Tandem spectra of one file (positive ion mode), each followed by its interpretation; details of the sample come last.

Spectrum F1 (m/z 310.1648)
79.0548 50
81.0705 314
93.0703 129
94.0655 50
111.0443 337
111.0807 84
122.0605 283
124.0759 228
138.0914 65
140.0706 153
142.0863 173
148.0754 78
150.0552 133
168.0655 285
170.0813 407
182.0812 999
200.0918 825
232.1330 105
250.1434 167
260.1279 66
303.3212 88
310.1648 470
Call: The ion is C16H24NO5+. Likely class: Carboxylic acids and derivatives. Estimated probability 1.00. RT = 314 s.
Annotated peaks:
- m/z 79.0548 C6H7+
- m/z 81.0705 C6H9+
- m/z 93.0703 C7H9+
- m/z 94.0655 C6H8N+
- m/z 111.0443 C6H7O2+ (C10H17NO3 lost)
- m/z 111.0807 C7H11O+ (C9H13NO4 lost)
- m/z 122.0605 C7H8NO+ (C9H16O4 lost)
- m/z 124.0759 C7H10NO+ (C9H14O4 lost)
- m/z 138.0914 C8H12NO+ (C8H12O4 lost)
- m/z 140.0706 C7H10NO2+ (C9H14O3 lost)
- m/z 142.0863 C7H12NO2+ (C9H12O3 lost)
- m/z 148.0754 C9H10NO+ (C7H14O4 lost)
- m/z 150.0552 C8H8NO2+ (C8H16O3 lost)
- m/z 168.0655 C8H10NO3+ (C8H14O2 lost)
- m/z 170.0813 C8H12NO3+ (C8H12O2 lost)
- m/z 182.0812 C9H12NO3+ (C7H12O2 lost)
- m/z 200.0918 C9H14NO4+ (C7H10O lost)
- m/z 232.1330 C14H18NO2+ (C2H6O3 lost)
- m/z 250.1434 C14H20NO3+ (C2H4O2 lost)
- m/z 260.1279 C15H18NO3+ (CH6O2 lost)
- m/z 310.1648 C16H24NO5+ precursor

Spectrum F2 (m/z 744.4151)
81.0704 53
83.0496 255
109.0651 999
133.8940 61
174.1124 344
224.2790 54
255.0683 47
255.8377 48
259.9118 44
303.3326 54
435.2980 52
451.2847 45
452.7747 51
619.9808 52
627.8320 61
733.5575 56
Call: Likely formula C37H61NO14 ([M+H]+, ion C37H62NO14+). Likely class: Organooxygen compounds. Estimated probability 0.96. RT = 315 s.
Structure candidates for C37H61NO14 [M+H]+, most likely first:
- 0.46 Leucomycin A9, COC1C(O)CC(=O)OC(C)CC=CC=CC(O)C(C)CC(CC=O)C1OC1OC(C)C(OC2CC(C)(O)C(OC(C)=O)C(C)O2)C(N(C)C)C1O
- 0.54 not listed
Annotated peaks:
- m/z 81.0704 C6H9+
- m/z 83.0496 C5H7O+
- m/z 109.0651 C7H9O+
- m/z 174.1124 C8H16NO3+

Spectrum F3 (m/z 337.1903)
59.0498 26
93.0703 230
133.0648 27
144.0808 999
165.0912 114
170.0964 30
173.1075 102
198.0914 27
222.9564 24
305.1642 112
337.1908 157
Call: [M+H]+ of Catharanthine (C21H24N2O2); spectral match. CCC1=CC2CN3CCc4c([nH]c5ccccc45)C(C(=O)OC)(C2)C13. (Alkaloids and derivatives / Ibogan-type alkaloids). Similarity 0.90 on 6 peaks. RT = 316 s.
Annotated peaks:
- m/z 93.0703 C7H9+
- m/z 133.0648 C9H9O+
- m/z 144.0808 C10H10N+ (C11H15NO2 lost)
- m/z 165.0912 C10H13O2+ (C11H12N2 lost)
- m/z 173.1075 C11H13N2+ (C10H12O2 lost)
- m/z 305.1642 C20H21N2O+ (CH4O lost)
- m/z 337.1908 C21H25N2O2+ precursor

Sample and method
Acquired on: Q Exactive HF
Preparation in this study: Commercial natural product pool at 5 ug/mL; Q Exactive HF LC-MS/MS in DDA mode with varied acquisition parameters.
Sample metadata: material: commercial natural products pool; dose: 5 ug/mL; method: DDA, MS2 resolution 30K
Data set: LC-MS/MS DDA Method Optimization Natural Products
